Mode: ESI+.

{"spectrum": 1, "precursor": 205.0970, "charge": "1+", "data": [[118.0655, 297, "C8H8N+ (C3H5NO2 lost)"], [132.0809, 85, "C9H10N+ (C2H3NO2 lost)"], [142.0779, 68], [144.0810, 162, "C10H10N+ (CH3NO2 lost)"], [146.0602, 800, "C9H8NO+ (C2H5NO lost)"], [159.0919, 90, "C10H11N2+ (CH2O2 lost)"], [170.0601, 69, "C11H8NO+ (H2O + NH3 lost)"], [188.0709, 999, "C11H10NO2+ (NH3 lost)"]]}
Annotation: Putatively Tryptophan (C11H12N2O2, [M+H]+): NC(Cc1c[nH]c2ccccc12)C(=O)O Alternative with the same formula: O=C(O)CNCc1c[nH]c2ccccc12. Observed at 0.7 min.

{"spectrum": 2, "precursor": 247.1282, "charge": "1+", "data": [[72.0815, 999, "C4H10N+"], [84.0450, 597, "C4H6NO+"], [86.0970, 774, "C5H12N+"], [88.0400, 348, "C3H6NO2+"], [98.9846, 597], [118.0865, 609, "C5H12NO2+"], [132.1022, 340, "C6H14NO2+"], [175.0745, 284], [184.0978, 236, "C9H14NO3+ (CH5NO2 lost)"], [201.1237, 298, "C9H17N2O3+ (CH2O2 lost)"]]}
Annotation: Likely formula C10H18N2O5 ([M+H]+, ion C10H19N2O5+). Observed at 0.7 min.
Chance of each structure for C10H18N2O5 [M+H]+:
- gamma-glutamylvaline, CC(C)C(NC(=O)CCC(N)C(=O)O)C(=O)O (51%)
- 2-amino-5-[[(1S)-1-carboxybutyl]amino]-5-oxopentanoic acid, CCCC(NC(=O)CCC(N)C(=O)O)C(=O)O (5%)
- H-glu-val-oh, CC(C)C(NC(=O)C(N)CCC(=O)O)C(=O)O (3%)
- none of these (41%)

{"spectrum": 3, "precursor": 113.0348, "charge": "1+", "data": [[67.0550, 36], [69.0342, 38], [70.0295, 362, "C3H4NO+ (HNCO lost)"], [70.0659, 19], [71.0498, 25], [71.9409, 20], [90.0013, 21], [95.0246, 36, "C4H3N2O+ (H2O lost)"], [96.0085, 238, "C4H2NO2+ (NH3 lost)"], [113.0349, 999, "C4H5N2O2+ (precursor)"]]}
Annotation: C4H4N2O2, [M+H]+: Uracil or an isomer (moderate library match). O=c1cc[nH]c(=O)[nH]1. Observed at 0.8 min.

{"spectrum": 4, "precursor": 171.1490, "charge": "1+", "data": [[55.0551, 210, "C4H7+"], [69.0706, 139, "C5H9+"], [72.0451, 761, "C3H6NO+ (C6H13N lost)"], [83.0861, 231, "C6H11+ (C3H8N2O lost)"], [88.9532, 259], [89.0715, 792, "C3H9N2O+ (C6H10 lost)"], [93.0704, 100, "C7H9+ (C2H10N2O lost)"], [98.9847, 185], [147.9454, 99], [171.1495, 999, "C9H19N2O+ (precursor)"]]}
Annotation: Likely formula C9H18N2O ([M+H]+, ion C9H19N2O+). Observed at 0.9 min.

{"spectrum": 5, "precursor": 127.0390, "charge": "1+", "data": [[53.0395, 36, "C4H5+ (C2H2O3 lost)"], [55.0187, 109, "C3H3O+ (C3H4O2 lost)"], [57.0344, 32, "C3H5O+ (C3H2O2 lost)"], [71.0499, 107, "C4H7O+ (C2O2 lost)"], [81.0342, 62, "C5H5O+ (CH2O2 lost)"], [81.0705, 61], [84.9603, 39], [99.0446, 50, "C5H7O2+ (CO lost)"], [109.0289, 76, "C6H5O2+ (H2O lost)"], [127.0394, 999, "C6H7O3+ (precursor)"]]}
Annotation: Ion formula C6H7O3+; adduct and structure open. Observed at 0.9 min.

{"spectrum": 6, "precursor": 220.1178, "charge": "1+", "data": [[72.0451, 109, "C3H6NO+"], [85.0654, 103, "C5H9O+"], [90.0555, 999, "C3H8NO2+"], [98.0241, 123, "C4H4NO2+"], [116.0346, 144, "C4H6NO3+ from *C(=O)NCCC(=O)O"], [124.0759, 190, "C7H10NO+ (C2H8O4 lost)"], [184.0971, 228, "C9H14NO3+ (2 H2O lost)"], [196.9320, 75], [202.1077, 362, "C9H16NO4+ (H2O lost)"], [220.1180, 539, "C9H18NO5+ (precursor)"]]}
Annotation: [M+H]+ of pantothenic acid (C9H17NO5); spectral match. CC(C)(CO)C(O)C(=O)NCCC(=O)O. Observed at 0.9 min.

{"spectrum": 7, "precursor": 322.9917, "charge": "1+", "data": [[67.0187, 67, "C4H3O+"], [70.9043, 82], [81.0340, 248, "C5H5O+"], [98.9847, 423, "H4O4P+"], [99.0449, 65, "C5H7O2+"], [109.0288, 886, "C6H5O2+"], [127.0393, 999, "C6H7O3+"], [207.0055, 586], [304.9823, 86, "C6H11O10P2+ (H2O lost)"], [322.9934, 265, "C6H13O11P2+ (precursor)"]]}
Annotation: Ion formula C6H13O11P2+; adduct and structure open. Observed at 0.9 min.
Chance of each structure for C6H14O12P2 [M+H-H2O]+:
- Fosfructose, O=P(O)(O)OCC1OC(O)(COP(=O)(O)O)C(O)C1O (30%)
- 1,6-di-O-phosphono-fructose, O=C(COP(=O)(O)O)C(O)C(O)C(O)COP(=O)(O)O (7%)
- none of these (63%)

{"spectrum": 8, "precursor": 238.0990, "charge": "1+", "data": [[67.0549, 88, "C5H7+"], [125.0155, 999, "C7H6Cl+ chlorobenzyl"], [151.0314, 59, "C9H8Cl+ (C4H9NO lost)"], [152.0263, 85, "C8H7ClN+ (C5H10O lost)"], [163.0311, 151, "C10H8Cl+ (C3H9NO lost)"], [179.0624, 318, "C11H12Cl+ (C2H5NO lost)"], [189.0465, 47, "C12H10Cl+ (CH7NO lost)"], [207.0575, 304, "C12H12ClO+ (CH5N lost)"], [220.0889, 392, "C13H15ClN+ (H2O lost)"], [238.0993, 853, "C13H17ClNO+ (precursor)"]]}
Annotation: Putatively Ketamine (C13H16ClNO, [M+H]+): CNC1(c2ccccc2Cl)CCCCC1=O. Observed at 1.0 min.

{"spectrum": 9, "precursor": 384.1145, "charge": "1+", "data": [[136.0622, 182, "C5H6N5+ protonated adenine"], [148.0619, 78], [162.0776, 344], [184.0739, 53], [188.0571, 105], [192.0517, 196], [206.0679, 69], [234.0632, 151, "C9H8N5O3+"], [252.0729, 999], [384.1154, 333, "C14H18N5O8+ (precursor)"]]}
Annotation: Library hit: S-N6-succinyladenosine; C14H17N5O8; [M+H]+; O=C(O)CC(Nc1ncnc2c1ncn2C1OC(CO)C(O)C1O)C(=O)O. Observed at 1.0 min.

{"spectrum": 10, "precursor": 341.0027, "charge": "1+", "data": [[81.0341, 507, "C5H5O+"], [98.9848, 999, "H4O4P+"], [109.0289, 875, "C6H5O2+"], [127.0393, 678, "C6H7O3+"], [207.0064, 273], [225.0161, 144], [243.0265, 241, "C6H12O8P+ (H3PO4 lost)"], [304.9822, 100, "C6H11O10P2+ (2 H2O lost)"], [322.9929, 399, "C6H13O11P2+ (H2O lost)"], [341.0065, 102, "C6H15O12P2+ (precursor)"]]}
Annotation: Likely formula C6H14O12P2 ([M+H]+, ion C6H15O12P2+). Observed at 1.0 min.
Chance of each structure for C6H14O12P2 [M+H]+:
- 1,6-di-O-phosphono-fructose, O=C(COP(=O)(O)O)C(O)C(O)C(O)COP(=O)(O)O (16%)
- Fosfructose, O=P(O)(O)OCC1OC(O)(COP(=O)(O)O)C(O)C1O (14%)
- 1D-Myo-inositol 1,3-bisphosphate, O=P(O)(O)OC1C(O)C(O)C(O)C(OP(=O)(O)O)C1O (9%)
- Glucose-1,6-diphosphate, O=P(O)(O)OCC1OC(OP(=O)(O)O)C(O)C(O)C1O (7%)
- O=P(O)(O)OCC1OC(O)C(OP(=O)(O)O)C(O)C1O (in silico) (4%)
- none of these (50%)

{"spectrum": 11, "precursor": 174.0219, "charge": "1+", "data": [[58.9958, 58, "C2H3S+"], [86.0065, 999, "C3H4NS+ (C3H4O3 lost)"], [128.0167, 583, "C5H6NOS+ (CH2O2 lost)"], [132.0116, 310, "C4H6NO2S+ (C2H2O lost)"], [174.0222, 370, "C6H8NO3S+ (precursor)"]]}
Annotation: Likely formula C6H7NO3S ([M+H]+, ion C6H8NO3S+). Observed at 1.1 min.
Chance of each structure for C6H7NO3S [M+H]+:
- CC(=O)C1=NC(C(=O)O)CS1 (in silico) (21%)
- 7-oxo-4-thia-1-azabicyclo[3.2.0]heptane-2-carboxylic acid, O=C(O)C1CSC2CC(=O)N21 (7%)
- none of these (72%)

{"spectrum": 12, "precursor": 104.1073, "charge": "1+", "data": [[58.0660, 145, "C3H8N+ (C2H6O lost)"], [60.0816, 237, "C3H10N+ (C2H4O lost)"], [60.9585, 36], [81.0151, 23], [86.0607, 15], [87.0446, 19], [90.0202, 13], [97.0081, 17], [104.1075, 999, "C5H14NO+ (precursor)"]]}
Annotation: Ion formula C5H14NO+; adduct and structure open. Likely class: Organonitrogen compounds. Observed at 1.1 min.

{"spectrum": 13, "precursor": 314.0911, "charge": "1+", "data": [[97.0289, 390, "C5H5O2+"], [136.0620, 999], [164.0569, 44, "C6H6N5O+"], [314.0917, 153, "C11H16N5O4S+ (precursor)"]]}
Annotation: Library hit: 5'-Deoxy-5'-(methylsulfinyl)adenosine; C11H15N5O4S; [M+H]+; CS(=O)CC1OC(n2cnc3c(N)ncnc32)C(O)C1O. No standard was run, so an isomer is possible. Observed at 1.2 min.

{"spectrum": 14, "precursor": 145.0494, "charge": "1+", "data": [[53.0394, 70, "C4H5+ (C2H4O4 lost)"], [62.9299, 73], [71.0499, 318, "C4H7O+ (C2H2O3 lost)"], [84.9604, 125], [97.0082, 113], [99.0446, 999, "C5H7O2+ (CH2O2 lost)"], [121.9666, 238], [122.0196, 917], [127.0392, 222, "C6H7O3+ (H2O lost)"], [145.0500, 166, "C6H9O4+ (precursor)"]]}
Annotation: Ion formula C6H9O4+; adduct and structure open. Observed at 1.2 min.

{"spectrum": 15, "precursor": 224.0834, "charge": "1+", "data": [[67.0550, 94, "C5H7+"], [125.0156, 999, "C7H6Cl+ (C5H9NO lost)"], [155.9750, 275], [163.0313, 83, "C10H8Cl+ (C2H7NO lost)"], [172.9526, 210], [177.9566, 160], [179.0624, 397, "C11H12Cl+ (CH3NO lost)"], [200.9725, 247], [207.0573, 677, "C12H12ClO+ (NH3 lost)"], [224.0841, 251, "C12H15ClNO+ (precursor)"]]}
Annotation: Ion formula C12H15ClNO+; adduct and structure open. Likely class: Benzene and substituted derivatives. Observed at 1.2 min.

{"spectrum": 16, "precursor": 255.2314, "charge": "1+", "data": [[55.0551, 712, "C4H7+"], [57.0707, 782, "C4H9+"], [69.0706, 999, "C5H9+"], [81.0705, 752, "C6H9+"], [83.0861, 806, "C6H11+"], [93.0706, 439, "C7H9+"], [95.0860, 623, "C7H11+"], [97.1018, 431, "C7H13+"], [135.1170, 479, "C10H15+"], [219.2106, 608, "C16H27+ (2 H2O lost)"]]}
Annotation: Ion formula C16H31O2+; adduct and structure open. Observed at 1.2 min.

{"spectrum": 17, "precursor": 146.1650, "charge": "1+", "data": [[72.0815, 999, "C4H10N+ from *CCCCN"], [81.0342, 94], [86.0970, 558, "C5H12N+ (C2H8N2 lost)"], [91.0549, 69], [100.0478, 80], [112.1125, 213], [118.0655, 522], [128.0711, 74], [129.1389, 90, "C7H17N2+ (NH3 lost)"], [146.1646, 83, "C7H20N3+ (precursor)"]]}
Annotation: C7H19N3, seen as [M+H]+; assigned to spermidine, NCCCCNCCCN. Observed at 1.2 min.
Chance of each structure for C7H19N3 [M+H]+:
- spermidine, NCCCCNCCCN (91%)
- none of these (9%)

{"spectrum": 18, "precursor": 132.1020, "charge": "1+", "data": [[69.0708, 45, "C5H9+ (CH5NO2 lost)"], [86.0971, 999, "C5H12N+ (CH2O2 lost)"], [90.0556, 92, "C3H8NO2+ (C3H6 lost)"], [90.9038, 154], [97.0082, 47], [99.0038, 290], [122.0196, 484]]}
Annotation: Likely formula C6H13NO2 ([M+H]+, ion C6H14NO2+). Observed at 1.3 min.
Chance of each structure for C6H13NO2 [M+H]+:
- Leucine, CC(C)CC(N)C(=O)O (25%)
- Isoleucine, CCC(C)C(N)C(=O)O (13%)
- Norleucine, CCCCC(N)C(=O)O (3%)
- none of these (59%)

{"spectrum": 19, "precursor": 254.0938, "charge": "1+", "data": [[125.0156, 284, "C7H6Cl+"], [138.9948, 137, "C7H4ClO+"], [142.0780, 266, "C11H10+•"], [151.0312, 199, "C9H8Cl+"], [163.0311, 185, "C10H8Cl+ (C3H9NO2 lost)"], [177.0469, 338, "C11H10Cl+ (C2H7NO2 lost)"], [195.0574, 183, "C11H12ClO+ (C2H5NO lost)"], [205.0418, 248, "C12H10ClO+ (CH7NO lost)"], [236.0837, 185, "C13H15ClNO+ (H2O lost)"], [254.0943, 999, "C13H17ClNO2+ (precursor)"]]}
Annotation: Likely formula C13H16ClNO2 ([M+H]+, ion C13H17ClNO2+). Observed at 1.3 min.
Chance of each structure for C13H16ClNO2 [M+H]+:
- Cyclohexanone, 2-(2-chlorophenyl)-6-hydroxy-2-(methylamino), CNC1(c2ccccc2Cl)CCCC(O)C1=O (29%)
- CNC1(c2ccccc2Cl)CCC(O)CC1=O (18%)
- 4-Hydroxyketamine, CNC1(c2ccccc2Cl)CC(O)CCC1=O (13%)
- none of these (40%)

{"spectrum": 20, "precursor": 128.0706, "charge": "1+", "data": [[55.0551, 116, "C4H7+ (C2H3NO2 lost)"], [57.0455, 92], [82.0658, 999, "C5H8N+ (CH2O2 lost)"], [86.0065, 286], [86.0606, 90, "C4H8NO+ (C2H2O lost)"], [100.0764, 104, "C5H10NO+ (CO lost)"], [110.0605, 79, "C6H8NO+ (H2O lost)"], [128.0709, 713, "C6H10NO2+ (precursor)"]]}
Annotation: Ion formula C6H10NO2+; adduct and structure open. Observed at 1.4 min.

{"spectrum": 21, "precursor": 197.1535, "charge": "1+", "data": [[55.0552, 458, "C4H7+"], [57.0708, 410, "C4H9+"], [67.0549, 689, "C5H7+"], [69.0706, 458, "C5H9+"], [71.0500, 454, "C4H7O+"], [81.0705, 999, "C6H9+"], [85.0291, 602, "C4H5O2+"], [95.0860, 803, "C7H11+"], [109.1019, 434, "C8H13+ (C4H8O2 lost)"], [140.9914, 611]]}
Annotation: Ion formula C12H21O2+; adduct and structure open. Observed at 1.5 min.

{"spectrum": 22, "precursor": 314.0912, "charge": "1+", "data": [[97.0290, 420, "C5H5O2+"], [136.0620, 999, "C5H6N5+ protonated adenine"], [164.0568, 48, "C6H6N5O+"], [314.0919, 126, "C11H16N5O4S+ (precursor)"]]}
Annotation: [M+H]+ of 5'-Deoxy-5'-(methylsulfinyl)adenosine (C11H15N5O4S); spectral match. CS(=O)CC1OC(n2cnc3c(N)ncnc32)C(O)C1O. Observed at 1.5 min.

{"spectrum": 23, "precursor": 240.0782, "charge": "1+", "data": [[125.0156, 241, "C7H6Cl+"], [138.9948, 184, "C7H4ClO+"], [142.0780, 565, "C11H10+•"], [163.0312, 470, "C10H8Cl+ (C2H7NO2 lost)"], [170.0729, 184, "C9H13ClN+ (C3H2O2 lost)"], [177.0469, 804, "C11H10Cl+ (CH5NO2 lost)"], [179.0262, 243, "C10H8ClO+ (C2H7NO lost)"], [205.0418, 887, "C12H10ClO+ (H2O + NH3 lost)"], [223.0523, 509, "C12H12ClO2+ (NH3 lost)"], [240.0785, 999, "C12H15ClNO2+ (precursor)"]]}
Annotation: Ion formula C12H15ClNO2+; adduct and structure open. Observed at 1.5 min.

{"spectrum": 24, "precursor": 261.1440, "charge": "1+", "data": [[84.0450, 614, "C4H6NO+"], [84.9602, 43], [86.0970, 999, "C5H12N+"], [130.0504, 135, "C5H8NO3+"], [132.1022, 583, "C6H14NO2+"], [142.0499, 46, "C6H8NO3+"], [198.1127, 124, "C10H16NO3+ (CH5NO2 lost)"], [237.9089, 129], [244.1185, 110, "C11H18NO5+ (NH3 lost)"], [261.1445, 184, "C11H21N2O5+ (precursor)"]]}
Annotation: Level 2: gamma-Glutamylleucine | C11H20N2O5 | [M+H]+ | CC(C)CC(N=C(O)CCC(N)C(=O)O)C(=O)O No standard was run, so an isomer is possible. Observed at 1.7 min.

{"spectrum": 25, "precursor": 205.0970, "charge": "1+", "data": [[55.9352, 121], [118.0655, 258, "C8H8N+ (C3H5NO2 lost)"], [128.9511, 135], [142.0778, 135], [144.0810, 187, "C10H10N+ (CH3NO2 lost)"], [146.0603, 763, "C9H8NO+ (C2H5NO lost)"], [159.0921, 103, "C10H11N2+ (CH2O2 lost)"], [176.9722, 114], [177.0465, 92], [188.0710, 999, "C11H10NO2+ (NH3 lost)"]]}
Annotation: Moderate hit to Tryptophan, NC(Cc1c[nH]c2ccccc12)C(=O)O; C11H12N2O2 as [M+H]+. The formula is firmer than the structure. Ambiguous: O=C(O)CNCc1c[nH]c2ccccc12 fits too. Observed at 1.7 min.

{"spectrum": 26, "precursor": 128.0707, "charge": "1+", "data": [[55.0551, 123, "C4H7+ (C2H3NO2 lost)"], [57.0456, 111], [82.0658, 999, "C5H8N+ (CH2O2 lost)"], [86.0065, 387], [86.0607, 75, "C4H8NO+ (C2H2O lost)"], [100.0761, 101, "C5H10NO+ (CO lost)"], [110.0607, 97, "C6H8NO+ (H2O lost)"], [128.0709, 674, "C6H10NO2+ (precursor)"]]}
Annotation: Ion formula C6H10NO2+; adduct and structure open. Observed at 1.8 min.

{"spectrum": 27, "precursor": 174.0219, "charge": "1+", "data": [[58.9958, 49, "C2H3S+"], [86.0065, 999, "C3H4NS+ (C3H4O3 lost)"], [128.0168, 593, "C5H6NOS+ (CH2O2 lost)"], [132.0117, 312, "C4H6NO2S+ (C2H2O lost)"], [174.0222, 407, "C6H8NO3S+ (precursor)"]]}
Annotation: Likely formula C6H7NO3S ([M+H]+, ion C6H8NO3S+). Observed at 1.8 min.
Chance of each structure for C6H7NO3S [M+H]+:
- CC(=O)C1=NC(C(=O)O)CS1 (in silico) (21%)
- 7-oxo-4-thia-1-azabicyclo[3.2.0]heptane-2-carboxylic acid, O=C(O)C1CSC2CC(=O)N21 (7%)
- none of these (72%)

{"spectrum": 28, "precursor": 146.1652, "charge": "1+", "data": [[58.0660, 90, "C3H8N+ (C4H12N2 lost)"], [72.0815, 999, "C4H10N+ from *CCCCN"], [81.0343, 64], [84.0815, 67], [110.0605, 57], [112.1125, 231], [118.0654, 132], [128.0709, 66], [129.1391, 102, "C7H17N2+ (NH3 lost)"], [146.1649, 71, "C7H20N3+ (precursor)"]]}
Annotation: C7H19N3, seen as [M+H]+; assigned to spermidine, NCCCCNCCCN. Likely class: Organonitrogen compounds. Observed at 2.0 min.
Chance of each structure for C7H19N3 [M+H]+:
- spermidine, NCCCCNCCCN (92%)
- none of these (8%)

{"spectrum": 29, "precursor": 238.0992, "charge": "1+", "data": [[67.0549, 81, "C5H7+"], [125.0156, 999, "C7H6Cl+ chlorobenzyl"], [152.0262, 70, "C8H7ClN+ (C5H10O lost)"], [163.0311, 188, "C10H8Cl+ (C3H9NO lost)"], [179.0625, 295, "C11H12Cl+ (C2H5NO lost)"], [193.0416, 211], [207.0574, 321, "C12H12ClO+ (CH5N lost)"], [220.0889, 359, "C13H15ClN+ (H2O lost)"], [221.0370, 110], [238.0994, 921, "C13H17ClNO+ (precursor)"]]}
Annotation: Level 2: Ketamine | C13H16ClNO | [M+H]+ | CNC1(c2ccccc2Cl)CCCCC1=O No standard was run, so an isomer is possible. Observed at 2.0 min.

{"spectrum": 30, "precursor": 204.0867, "charge": "1+", "data": [[60.0452, 999, "C2H6NO+"], [60.0815, 111, "C3H10N+"], [85.0290, 788, "C4H5O2+"], [112.1124, 83], [113.1157, 145], [129.1391, 62], [130.1425, 128], [138.0553, 66, "C7H8NO2+ (CH6O3 lost)"], [145.0498, 115, "C6H9O4+ (C2H5NO lost)"], [204.0874, 100, "C8H14NO5+ (precursor)"]]}
Annotation: Ion formula C8H14NO5+; adduct and structure open. Observed at 2.0 min.

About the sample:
Organism or sample type: Mus musculus
Acquired on: Q Exactive Plus
Preparation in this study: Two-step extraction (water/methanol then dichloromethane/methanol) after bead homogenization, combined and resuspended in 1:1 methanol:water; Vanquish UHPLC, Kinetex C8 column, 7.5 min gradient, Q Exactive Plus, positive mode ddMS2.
Sample: extract: methanol-water then dichloromethane-methanol; health: influenza; treatment: influenza A virus infection; material: lung tissue; method: C8 reverse phase, positive polarity, ddMS2, Q Exactive Plus; latitude and longitude as deposited: 35.19 N, 97.44 W
Data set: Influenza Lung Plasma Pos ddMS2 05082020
